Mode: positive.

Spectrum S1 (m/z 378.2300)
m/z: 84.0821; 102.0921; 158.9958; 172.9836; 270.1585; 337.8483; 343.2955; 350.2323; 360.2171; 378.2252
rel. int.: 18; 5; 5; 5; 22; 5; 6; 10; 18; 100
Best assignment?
Not annotated. tR 52.2 min.

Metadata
Sample origin: Streptomyces coelicolor
MS platform: Diones UltiMate 3000
Preparation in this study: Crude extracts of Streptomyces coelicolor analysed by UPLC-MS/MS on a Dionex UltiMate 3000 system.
Dataset: Streptomyces data August 2019
